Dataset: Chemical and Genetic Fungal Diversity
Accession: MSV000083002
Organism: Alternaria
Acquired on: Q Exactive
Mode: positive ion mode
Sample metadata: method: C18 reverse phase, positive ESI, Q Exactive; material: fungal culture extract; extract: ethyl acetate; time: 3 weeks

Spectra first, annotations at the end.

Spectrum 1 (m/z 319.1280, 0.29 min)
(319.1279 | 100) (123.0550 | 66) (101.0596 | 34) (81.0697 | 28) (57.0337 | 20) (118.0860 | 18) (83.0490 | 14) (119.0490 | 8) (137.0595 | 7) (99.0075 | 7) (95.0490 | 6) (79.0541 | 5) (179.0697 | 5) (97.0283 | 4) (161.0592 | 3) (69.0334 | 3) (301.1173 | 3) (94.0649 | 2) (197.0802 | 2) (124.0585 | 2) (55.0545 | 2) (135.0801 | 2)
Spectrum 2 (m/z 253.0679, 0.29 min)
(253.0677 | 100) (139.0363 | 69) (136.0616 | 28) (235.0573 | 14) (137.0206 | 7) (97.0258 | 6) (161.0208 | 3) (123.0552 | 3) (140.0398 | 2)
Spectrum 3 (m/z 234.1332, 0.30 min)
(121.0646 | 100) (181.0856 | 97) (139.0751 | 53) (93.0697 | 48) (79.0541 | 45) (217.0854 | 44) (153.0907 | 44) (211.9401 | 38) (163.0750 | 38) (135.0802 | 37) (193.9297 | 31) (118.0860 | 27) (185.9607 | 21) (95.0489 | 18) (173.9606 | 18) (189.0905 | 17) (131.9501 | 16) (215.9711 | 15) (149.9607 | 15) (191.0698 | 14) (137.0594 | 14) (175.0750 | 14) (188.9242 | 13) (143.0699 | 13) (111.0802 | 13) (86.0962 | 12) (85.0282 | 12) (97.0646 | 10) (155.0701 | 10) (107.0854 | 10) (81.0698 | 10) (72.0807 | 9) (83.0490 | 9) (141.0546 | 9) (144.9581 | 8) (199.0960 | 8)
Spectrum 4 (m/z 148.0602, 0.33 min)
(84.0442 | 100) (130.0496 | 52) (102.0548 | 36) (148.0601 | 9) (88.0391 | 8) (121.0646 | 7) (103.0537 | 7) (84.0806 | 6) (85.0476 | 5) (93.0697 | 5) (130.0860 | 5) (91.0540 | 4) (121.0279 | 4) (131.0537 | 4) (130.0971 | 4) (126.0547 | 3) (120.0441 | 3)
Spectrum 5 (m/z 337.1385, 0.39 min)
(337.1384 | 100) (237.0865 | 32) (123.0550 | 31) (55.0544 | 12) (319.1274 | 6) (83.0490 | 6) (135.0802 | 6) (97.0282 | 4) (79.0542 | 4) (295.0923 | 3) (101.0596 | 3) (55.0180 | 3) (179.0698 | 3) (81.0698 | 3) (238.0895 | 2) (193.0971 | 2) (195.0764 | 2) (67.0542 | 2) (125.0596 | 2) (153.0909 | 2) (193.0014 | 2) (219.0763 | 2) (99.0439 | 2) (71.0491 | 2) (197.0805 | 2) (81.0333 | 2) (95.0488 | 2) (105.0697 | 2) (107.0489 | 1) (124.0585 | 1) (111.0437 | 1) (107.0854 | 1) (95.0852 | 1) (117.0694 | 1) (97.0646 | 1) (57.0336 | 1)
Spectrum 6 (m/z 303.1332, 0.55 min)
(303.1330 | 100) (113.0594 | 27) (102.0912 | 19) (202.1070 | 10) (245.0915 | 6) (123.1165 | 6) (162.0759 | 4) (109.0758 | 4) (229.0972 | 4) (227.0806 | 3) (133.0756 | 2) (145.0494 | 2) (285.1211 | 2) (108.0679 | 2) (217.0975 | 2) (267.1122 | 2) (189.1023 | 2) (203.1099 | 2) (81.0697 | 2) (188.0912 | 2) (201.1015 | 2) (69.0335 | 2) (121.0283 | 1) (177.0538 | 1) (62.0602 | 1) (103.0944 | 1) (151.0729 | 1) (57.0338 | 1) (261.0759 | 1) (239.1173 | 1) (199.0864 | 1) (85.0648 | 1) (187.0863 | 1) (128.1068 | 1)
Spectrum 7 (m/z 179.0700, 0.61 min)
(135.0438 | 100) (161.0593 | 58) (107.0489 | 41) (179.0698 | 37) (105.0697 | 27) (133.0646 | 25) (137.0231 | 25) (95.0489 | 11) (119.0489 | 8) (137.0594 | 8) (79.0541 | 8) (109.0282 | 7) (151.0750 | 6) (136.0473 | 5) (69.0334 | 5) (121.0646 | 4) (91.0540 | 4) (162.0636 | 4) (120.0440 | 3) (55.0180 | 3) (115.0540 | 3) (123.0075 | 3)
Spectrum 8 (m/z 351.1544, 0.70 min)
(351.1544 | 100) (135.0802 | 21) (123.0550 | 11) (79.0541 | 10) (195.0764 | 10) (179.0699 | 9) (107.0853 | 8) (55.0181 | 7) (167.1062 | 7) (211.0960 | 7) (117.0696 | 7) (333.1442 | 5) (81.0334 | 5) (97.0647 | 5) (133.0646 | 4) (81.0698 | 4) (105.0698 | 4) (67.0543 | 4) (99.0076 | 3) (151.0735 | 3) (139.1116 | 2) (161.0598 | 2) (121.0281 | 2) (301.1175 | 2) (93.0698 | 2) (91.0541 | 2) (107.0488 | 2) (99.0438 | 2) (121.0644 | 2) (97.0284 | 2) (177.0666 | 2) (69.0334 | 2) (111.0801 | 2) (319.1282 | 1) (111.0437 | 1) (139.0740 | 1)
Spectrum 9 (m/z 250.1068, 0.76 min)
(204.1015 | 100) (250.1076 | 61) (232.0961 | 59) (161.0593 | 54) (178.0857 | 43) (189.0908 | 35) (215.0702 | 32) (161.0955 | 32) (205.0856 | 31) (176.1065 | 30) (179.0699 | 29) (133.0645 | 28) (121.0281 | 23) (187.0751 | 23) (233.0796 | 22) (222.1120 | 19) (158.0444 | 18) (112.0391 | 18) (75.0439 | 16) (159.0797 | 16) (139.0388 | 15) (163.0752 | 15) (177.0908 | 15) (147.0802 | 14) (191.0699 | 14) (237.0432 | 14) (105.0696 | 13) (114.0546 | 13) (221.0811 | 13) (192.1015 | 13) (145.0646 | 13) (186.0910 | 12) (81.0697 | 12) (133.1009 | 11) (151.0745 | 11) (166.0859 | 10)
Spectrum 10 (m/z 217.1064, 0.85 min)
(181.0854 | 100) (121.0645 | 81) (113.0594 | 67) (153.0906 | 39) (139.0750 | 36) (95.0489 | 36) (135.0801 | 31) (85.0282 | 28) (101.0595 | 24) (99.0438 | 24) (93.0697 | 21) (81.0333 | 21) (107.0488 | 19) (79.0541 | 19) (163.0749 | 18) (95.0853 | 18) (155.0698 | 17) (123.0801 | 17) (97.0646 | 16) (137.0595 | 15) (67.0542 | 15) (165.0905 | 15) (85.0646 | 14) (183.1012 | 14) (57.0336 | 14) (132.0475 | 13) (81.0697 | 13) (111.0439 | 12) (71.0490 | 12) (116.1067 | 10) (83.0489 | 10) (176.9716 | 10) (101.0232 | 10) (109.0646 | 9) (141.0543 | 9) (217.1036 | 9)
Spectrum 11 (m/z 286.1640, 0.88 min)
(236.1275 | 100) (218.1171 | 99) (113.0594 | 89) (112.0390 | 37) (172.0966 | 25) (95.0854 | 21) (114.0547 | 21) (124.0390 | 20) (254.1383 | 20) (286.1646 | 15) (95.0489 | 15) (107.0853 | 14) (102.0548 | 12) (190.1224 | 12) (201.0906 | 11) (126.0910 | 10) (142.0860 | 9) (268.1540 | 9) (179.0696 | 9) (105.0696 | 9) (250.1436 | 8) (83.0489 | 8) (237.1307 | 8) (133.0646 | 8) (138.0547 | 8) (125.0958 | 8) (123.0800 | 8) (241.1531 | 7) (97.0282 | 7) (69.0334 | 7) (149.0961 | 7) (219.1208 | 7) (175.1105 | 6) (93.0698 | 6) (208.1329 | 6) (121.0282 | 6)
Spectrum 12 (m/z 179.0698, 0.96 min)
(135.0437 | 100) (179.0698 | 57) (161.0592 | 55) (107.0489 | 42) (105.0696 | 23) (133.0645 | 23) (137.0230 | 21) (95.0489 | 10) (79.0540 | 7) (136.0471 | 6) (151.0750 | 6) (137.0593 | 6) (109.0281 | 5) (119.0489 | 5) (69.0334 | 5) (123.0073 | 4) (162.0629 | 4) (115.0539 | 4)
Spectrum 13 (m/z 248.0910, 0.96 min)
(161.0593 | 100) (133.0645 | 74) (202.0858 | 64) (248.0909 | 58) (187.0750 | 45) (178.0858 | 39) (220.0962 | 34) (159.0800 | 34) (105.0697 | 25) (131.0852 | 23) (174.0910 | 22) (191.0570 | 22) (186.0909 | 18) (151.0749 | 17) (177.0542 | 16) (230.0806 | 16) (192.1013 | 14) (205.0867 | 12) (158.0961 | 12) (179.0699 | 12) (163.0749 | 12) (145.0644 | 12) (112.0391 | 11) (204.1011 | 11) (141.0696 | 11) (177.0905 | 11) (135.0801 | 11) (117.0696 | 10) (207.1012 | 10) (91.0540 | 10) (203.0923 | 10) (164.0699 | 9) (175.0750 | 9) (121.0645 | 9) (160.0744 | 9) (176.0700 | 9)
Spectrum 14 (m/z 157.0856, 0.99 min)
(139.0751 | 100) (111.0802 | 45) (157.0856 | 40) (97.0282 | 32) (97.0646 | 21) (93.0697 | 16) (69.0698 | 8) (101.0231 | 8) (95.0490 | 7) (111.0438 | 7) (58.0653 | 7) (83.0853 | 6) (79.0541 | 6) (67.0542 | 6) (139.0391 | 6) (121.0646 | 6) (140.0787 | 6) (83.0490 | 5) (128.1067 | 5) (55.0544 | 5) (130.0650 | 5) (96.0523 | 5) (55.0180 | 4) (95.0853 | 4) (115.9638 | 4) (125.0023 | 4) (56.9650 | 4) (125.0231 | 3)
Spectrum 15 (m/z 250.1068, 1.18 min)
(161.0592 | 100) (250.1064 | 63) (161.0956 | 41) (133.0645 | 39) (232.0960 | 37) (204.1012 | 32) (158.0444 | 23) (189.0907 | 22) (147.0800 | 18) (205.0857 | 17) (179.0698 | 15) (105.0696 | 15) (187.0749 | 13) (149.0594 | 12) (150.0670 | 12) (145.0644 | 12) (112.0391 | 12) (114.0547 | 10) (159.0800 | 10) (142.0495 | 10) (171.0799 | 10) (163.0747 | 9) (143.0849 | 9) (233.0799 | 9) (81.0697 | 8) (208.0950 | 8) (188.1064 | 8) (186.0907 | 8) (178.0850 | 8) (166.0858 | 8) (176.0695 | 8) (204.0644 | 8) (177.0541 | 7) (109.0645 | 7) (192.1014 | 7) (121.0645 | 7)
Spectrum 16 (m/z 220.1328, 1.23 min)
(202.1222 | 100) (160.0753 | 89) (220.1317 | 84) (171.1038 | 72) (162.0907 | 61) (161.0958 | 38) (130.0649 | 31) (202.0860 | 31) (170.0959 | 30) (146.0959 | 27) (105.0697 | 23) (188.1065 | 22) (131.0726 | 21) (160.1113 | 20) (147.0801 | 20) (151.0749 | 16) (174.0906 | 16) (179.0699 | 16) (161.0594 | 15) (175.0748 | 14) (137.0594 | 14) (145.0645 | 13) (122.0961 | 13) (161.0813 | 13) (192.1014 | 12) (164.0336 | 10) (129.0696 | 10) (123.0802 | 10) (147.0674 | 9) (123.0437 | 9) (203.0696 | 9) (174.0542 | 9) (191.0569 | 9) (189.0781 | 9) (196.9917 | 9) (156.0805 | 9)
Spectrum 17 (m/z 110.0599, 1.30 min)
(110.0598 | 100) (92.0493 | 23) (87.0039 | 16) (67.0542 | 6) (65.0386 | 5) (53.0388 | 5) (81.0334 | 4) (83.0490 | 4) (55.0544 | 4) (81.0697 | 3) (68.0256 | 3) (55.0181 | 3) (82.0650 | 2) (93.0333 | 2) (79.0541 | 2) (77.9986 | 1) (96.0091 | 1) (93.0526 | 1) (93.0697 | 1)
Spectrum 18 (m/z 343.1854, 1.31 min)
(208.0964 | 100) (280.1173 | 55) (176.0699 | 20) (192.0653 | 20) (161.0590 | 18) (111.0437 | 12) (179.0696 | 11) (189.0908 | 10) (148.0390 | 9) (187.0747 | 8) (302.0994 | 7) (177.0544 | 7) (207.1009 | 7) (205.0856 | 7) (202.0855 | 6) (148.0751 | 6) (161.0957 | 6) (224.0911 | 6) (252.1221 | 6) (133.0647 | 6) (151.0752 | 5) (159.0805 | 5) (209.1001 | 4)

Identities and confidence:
1 (319.1280): Best formula C16H18N2O5 as [M+H]+; not identified further.
Peak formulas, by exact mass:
  319.1279 = precursor
  179.0697 = C10H11O3+
  161.0592 = C10H9O2+
  137.0595 = C8H9O2+
  123.0550 = C6H7N2O+
  119.0490 = C8H7O+
  118.0860 = C5H12NO2+
  101.0596 = C5H9O2+
  99.0075 = C4H3O3+
  97.0283 = C5H5O2+
  95.0490 = C6H7O+
  83.0490 = C5H7O+
  81.0697 = C6H9+
  79.0541 = C6H7+
  69.0334 = C4H5O+
  57.0337 = C3H5O+
2 (253.0679): Likely formula C10H14O6 ([M+Na]+, ion C10H14NaO6+).
Peak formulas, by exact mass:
  253.0677 = precursor
  235.0573 = C10H12NaO5+
  161.0208 = C7H6NaO3+
  139.0363 = C5H8NaO3+
  137.0206 = C5H6NaO3+
  97.0258 = C3H6NaO2+
3 (234.1332): The ion is C10H20NO5+. Confidence 0.99.
Peak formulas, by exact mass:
  199.0960 = C10H15O4+
  181.0856 = C10H13O3+
  163.0750 = C10H11O2+
  155.0701 = C8H11O3+
  153.0907 = C9H13O2+
  143.0699 = C7H11O3+
  141.0546 = C7H9O3+
  139.0751 = C8H11O2+
  137.0594 = C8H9O2+
  135.0802 = C9H11O+
  121.0646 = C8H9O+
  111.0802 = C7H11O+
  107.0854 = C8H11+
  97.0646 = C6H9O+
  95.0489 = C6H7O+
  93.0697 = C7H9+
  85.0282 = C4H5O2+
  83.0490 = C5H7O+
  81.0698 = C6H9+
  79.0541 = C6H7+
4 (148.0602): The ion is C5H10NO4+. Confidence 1.00.
Peak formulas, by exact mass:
  148.0601 = precursor
  130.0496 = C5H8NO3+
  102.0548 = C4H8NO2+
  88.0391 = C3H6NO2+
  84.0442 = C4H6NO+
5 (337.1385): Likely formula C16H20N2O6 ([M+H]+, ion C16H21N2O6+). Confidence 0.80.
Peak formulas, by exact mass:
  337.1384 = precursor
  319.1274 = C16H19N2O5+
  295.0923 = C13H15N2O6+
  237.0865 = C11H13N2O4+
  219.0763 = C11H11N2O3+
  197.0805 = C10H13O4+
  195.0764 = C9H11N2O3+
  193.0971 = C10H13N2O2+
  179.0698 = C10H11O3+
  153.0909 = C9H13O2+
  135.0802 = C9H11O+
  123.0550 = C6H7N2O+
  117.0694 = C9H9+
  111.0437 = C6H7O2+
  107.0854 = C8H11+
  107.0489 = C7H7O+
  105.0697 = C8H9+
  101.0596 = C5H9O2+
  99.0439 = C5H7O2+
  97.0646 = C6H9O+
  97.0282 = C5H5O2+
  95.0852 = C7H11+
  95.0488 = C6H7O+
  83.0490 = C5H7O+
  81.0698 = C6H9+
  81.0333 = C5H5O+
  79.0542 = C6H7+
  71.0491 = C4H7O+
  67.0542 = C5H7+
  57.0336 = C3H5O+
  55.0544 = C4H7+
  55.0180 = C3H3O+
6 (303.1332): Ion formula probably C16H19N2O4+.
Peak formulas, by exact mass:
  303.1330 = precursor
  267.1122 = C16H15N2O2+
  245.0915 = C13H13N2O3+
  229.0972 = C13H13N2O2+
  227.0806 = C13H11N2O2+
  217.0975 = C12H13N2O2+
  201.1015 = C12H13N2O+
  189.1023 = C11H13N2O+
  188.0912 = C8H14NO4+
  177.0538 = C10H9O3+
  162.0759 = C6H12NO4+
  145.0494 = C6H9O4+
  133.0756 = C8H9N2+
  123.1165 = C9H15+
  121.0283 = C7H5O2+
  113.0594 = C6H9O2+
  109.0758 = C6H9N2+
  102.0912 = C5H12NO+
  81.0697 = C6H9+
  69.0335 = C4H5O+
  62.0602 = C2H8NO+
7 (179.0700): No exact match. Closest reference: Caffeic acid, O=C(O)C=Cc1ccc(O)c(O)c1 ([M+H-H2O]+ 163.0390), shifted by +16.0313 (+CH4). Ion formula C10H11O3+. Treat the relationship as a lead only.
Peak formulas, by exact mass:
  179.0698 = precursor
  161.0593 = C10H9O2+
  151.0750 = C9H11O2+
  135.0438 = C8H7O2+
  133.0646 = C9H9O+
  107.0489 = C7H7O+
  105.0697 = C8H9+
  95.0489 = C6H7O+
  79.0541 = C6H7+
8 (351.1544): Ion formula probably C17H23N2O6+.
Peak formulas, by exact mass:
  351.1544 = precursor
  333.1442 = C17H21N2O5+
  319.1282 = C16H19N2O5+
  301.1175 = C16H17N2O4+
  211.0960 = C11H15O4+
  195.0764 = C9H11N2O3+
  179.0699 = C10H11O3+
  167.1062 = C10H15O2+
  161.0598 = C10H9O2+
  139.1116 = C9H15O+
  135.0802 = C9H11O+
  133.0646 = C9H9O+
  123.0550 = C6H7N2O+
  121.0644 = C8H9O+
  121.0281 = C7H5O2+
  117.0696 = C9H9+
  111.0801 = C7H11O+
  111.0437 = C6H7O2+
  107.0853 = C8H11+
  107.0488 = C7H7O+
  105.0698 = C8H9+
  99.0438 = C5H7O2+
  99.0076 = C4H3O3+
  97.0647 = C6H9O+
  97.0284 = C5H5O2+
  93.0698 = C7H9+
  91.0541 = C7H7+
  81.0698 = C6H9+
  81.0334 = C5H5O+
  79.0541 = C6H7+
  69.0334 = C4H5O+
  67.0543 = C5H7+
  55.0181 = C3H3O+
9 (250.1068): The ion is C13H16NO4+. Confidence 0.99.
Peak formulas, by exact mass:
  250.1076 = precursor
  233.0796 = C13H13O4+
  232.0961 = C13H14NO3+
  222.1120 = C12H16NO3+
  221.0811 = C12H13O4+
  215.0702 = C13H11O3+
  205.0856 = C12H13O3+
  204.1015 = C12H14NO2+
  192.1015 = C11H14NO2+
  191.0699 = C11H11O3+
  189.0908 = C12H13O2+
  187.0751 = C12H11O2+
  186.0910 = C12H12NO+
  179.0699 = C10H11O3+
  178.0857 = C10H12NO2+
  177.0908 = C11H13O2+
  176.1065 = C11H14NO+
  166.0859 = C9H12NO2+
  163.0752 = C10H11O2+
  161.0955 = C11H13O+
  161.0593 = C10H9O2+
  159.0797 = C11H11O+
  158.0444 = C6H8NO4+
  151.0745 = C9H11O2+
  147.0802 = C10H11O+
  145.0646 = C10H9O+
  139.0388 = C7H7O3+
  133.1009 = C10H13+
  133.0645 = C9H9O+
  121.0281 = C7H5O2+
  114.0546 = C5H8NO2+
  112.0391 = C5H6NO2+
  105.0696 = C8H9+
  81.0697 = C6H9+
  75.0439 = C3H7O2+
10 (217.1064): The ion is C10H17O5+.
Peak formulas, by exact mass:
  181.0854 = C10H13O3+
  163.0749 = C10H11O2+
  155.0698 = C8H11O3+
  153.0906 = C9H13O2+
  141.0543 = C7H9O3+
  139.0750 = C8H11O2+
  137.0595 = C8H9O2+
  135.0801 = C9H11O+
  123.0801 = C8H11O+
  121.0645 = C8H9O+
  113.0594 = C6H9O2+
  111.0439 = C6H7O2+
  109.0646 = C7H9O+
  107.0488 = C7H7O+
  101.0595 = C5H9O2+
  101.0232 = C4H5O3+
  99.0438 = C5H7O2+
  97.0646 = C6H9O+
  95.0853 = C7H11+
  95.0489 = C6H7O+
  93.0697 = C7H9+
  85.0646 = C5H9O+
  85.0282 = C4H5O2+
  83.0489 = C5H7O+
  81.0697 = C6H9+
  81.0333 = C5H5O+
  79.0541 = C6H7+
  71.0490 = C4H7O+
  67.0542 = C5H7+
  57.0336 = C3H5O+
11 (286.1640): Likely formula C14H23NO5 ([M+H]+, ion C14H24NO5+).
Peak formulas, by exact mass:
  286.1646 = precursor
  268.1540 = C14H22NO4+
  254.1383 = C13H20NO4+
  250.1436 = C14H20NO3+
  236.1275 = C13H18NO3+
  218.1171 = C13H16NO2+
  208.1329 = C12H18NO2+
  201.0906 = C13H13O2+
  190.1224 = C12H16NO+
  175.1105 = C12H15O+
  172.0966 = C8H14NO3+
  149.0961 = C10H13O+
  142.0860 = C7H12NO2+
  138.0547 = C7H8NO2+
  133.0646 = C9H9O+
  126.0910 = C7H12NO+
  125.0958 = C8H13O+
  124.0390 = C6H6NO2+
  123.0800 = C8H11O+
  121.0282 = C7H5O2+
  114.0547 = C5H8NO2+
  113.0594 = C6H9O2+
  112.0390 = C5H6NO2+
  107.0853 = C8H11+
  105.0696 = C8H9+
  102.0548 = C4H8NO2+
  97.0282 = C5H5O2+
  95.0854 = C7H11+
  95.0489 = C6H7O+
  93.0698 = C7H9+
  83.0489 = C5H7O+
  69.0334 = C4H5O+
12 (179.0698): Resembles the [M+H-H2O]+ spectrum of Caffeic acid (O=C(O)C=Cc1ccc(O)c(O)c1, m/z 163.0390); the precursor differs by +CH4. Ion formula C10H11O3+. The formula is firmer than the structure.
Peak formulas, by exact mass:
  179.0698 = precursor
  161.0592 = C10H9O2+
  151.0750 = C9H11O2+
  135.0437 = C8H7O2+
  133.0645 = C9H9O+
  107.0489 = C7H7O+
  105.0696 = C8H9+
  95.0489 = C6H7O+
  79.0540 = C6H7+
13 (248.0910): The ion is C13H14NO4+.
Peak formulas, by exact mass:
  248.0909 = precursor
  230.0806 = C13H12NO3+
  220.0962 = C12H14NO3+
  204.1011 = C12H14NO2+
  202.0858 = C12H12NO2+
  192.1013 = C11H14NO2+
  191.0570 = C10H9NO3+•
  187.0750 = C12H11O2+
  186.0909 = C12H12NO+
  179.0699 = C10H11O3+
  178.0858 = C10H12NO2+
  177.0905 = C11H13O2+
  177.0542 = C10H9O3+
  176.0700 = C10H10NO2+
  175.0750 = C11H11O2+
  174.0910 = C11H12NO+
  164.0699 = C9H10NO2+
  163.0749 = C10H11O2+
  161.0593 = C10H9O2+
  160.0744 = C10H10NO+
  159.0800 = C11H11O+
  158.0961 = C11H12N+
  151.0749 = C9H11O2+
  145.0644 = C10H9O+
  141.0696 = C11H9+
  135.0801 = C9H11O+
  133.0645 = C9H9O+
  131.0852 = C10H11+
  121.0645 = C8H9O+
  117.0696 = C9H9+
  112.0391 = C5H6NO2+
  105.0697 = C8H9+
  91.0540 = C7H7+
14 (157.0856): Likely formula C8H12O3 ([M+H]+, ion C8H13O3+).
Peak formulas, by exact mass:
  157.0856 = precursor
  139.0751 = C8H11O2+
  121.0646 = C8H9O+
  111.0802 = C7H11O+
  111.0438 = C6H7O2+
  101.0231 = C4H5O3+
  97.0646 = C6H9O+
  97.0282 = C5H5O2+
  95.0853 = C7H11+
  95.0490 = C6H7O+
  93.0697 = C7H9+
  83.0853 = C6H11+
  83.0490 = C5H7O+
  79.0541 = C6H7+
  69.0698 = C5H9+
  67.0542 = C5H7+
  55.0544 = C4H7+
  55.0180 = C3H3O+
Chance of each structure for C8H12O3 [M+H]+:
  5-(3-oxobutyl)oxolan-2-one, CC(=O)CCC1CCC(=O)O1 0.15
  6-(2-oxopropyl)oxan-2-one, CC(=O)CC1CCCC(=O)O1 0.06
  other 0.79
15 (250.1068): The ion is C13H16NO4+. Confidence 1.00.
Peak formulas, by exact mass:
  250.1064 = precursor
  233.0799 = C13H13O4+
  232.0960 = C13H14NO3+
  205.0857 = C12H13O3+
  204.1012 = C12H14NO2+
  204.0644 = C11H10NO3+
  192.1014 = C11H14NO2+
  189.0907 = C12H13O2+
  188.1064 = C12H14NO+
  187.0749 = C12H11O2+
  186.0907 = C12H12NO+
  179.0698 = C10H11O3+
  178.0850 = C10H12NO2+
  177.0541 = C10H9O3+
  176.0695 = C10H10NO2+
  171.0799 = C12H11O+
  166.0858 = C9H12NO2+
  163.0747 = C10H11O2+
  161.0956 = C11H13O+
  161.0592 = C10H9O2+
  159.0800 = C11H11O+
  158.0444 = C6H8NO4+
  150.0670 = C9H10O2+•
  149.0594 = C9H9O2+
  147.0800 = C10H11O+
  145.0644 = C10H9O+
  143.0849 = C11H11+
  142.0495 = C6H8NO3+
  133.0645 = C9H9O+
  121.0645 = C8H9O+
  114.0547 = C5H8NO2+
  112.0391 = C5H6NO2+
  109.0645 = C7H9O+
  105.0696 = C8H9+
  81.0697 = C6H9+
16 (220.1328): The ion is C13H18NO2+. Confidence 0.99.
Peak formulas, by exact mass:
  220.1317 = precursor
  202.1222 = C13H16NO+
  192.1014 = C11H14NO2+
  188.1065 = C12H14NO+
  175.0748 = C11H11O2+
  174.0906 = C11H12NO+
  171.1038 = C12H13N+•
  170.0959 = C12H12N+
  162.0907 = C10H12NO+
  161.0958 = C11H13O+
  161.0594 = C10H9O2+
  160.1113 = C11H14N+
  160.0753 = C10H10NO+
  156.0805 = C11H10N+
  151.0749 = C9H11O2+
  147.0801 = C10H11O+
  146.0959 = C10H12N+
  145.0645 = C10H9O+
  137.0594 = C8H9O2+
  131.0726 = C9H9N+•
  130.0649 = C9H8N+
  129.0696 = C10H9+
  123.0802 = C8H11O+
  123.0437 = C7H7O2+
  122.0961 = C8H12N+
  105.0697 = C8H9+
17 (110.0599): The ion is C6H8NO+.
Peak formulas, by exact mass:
  110.0598 = precursor
  93.0333 = C6H5O+
  92.0493 = C6H6N+
  83.0490 = C5H7O+
  82.0650 = C5H8N+
  81.0334 = C5H5O+
  67.0542 = C5H7+
  65.0386 = C5H5+
  55.0544 = C4H7+
  55.0181 = C3H3O+
  53.0388 = C4H5+
18 (343.1854): Likely formula C16H23NO6 ([M+NH4]+, ion C16H27N2O6+). Confidence 0.91.
Peak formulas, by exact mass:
  280.1173 = C14H18NO5+
  252.1221 = C13H18NO4+
  224.0911 = C11H14NO4+
  208.0964 = C11H14NO3+
  207.1009 = C12H15O3+
  187.0747 = C12H11O2+
  179.0696 = C10H11O3+
  177.0544 = C10H9O3+
  176.0699 = C10H10NO2+
  161.0957 = C11H13O+
  161.0590 = C10H9O2+
  159.0805 = C11H11O+
  151.0752 = C9H11O2+
  148.0751 = C9H10NO+
  148.0390 = C8H6NO2+
  133.0647 = C9H9O+
  111.0437 = C6H7O2+
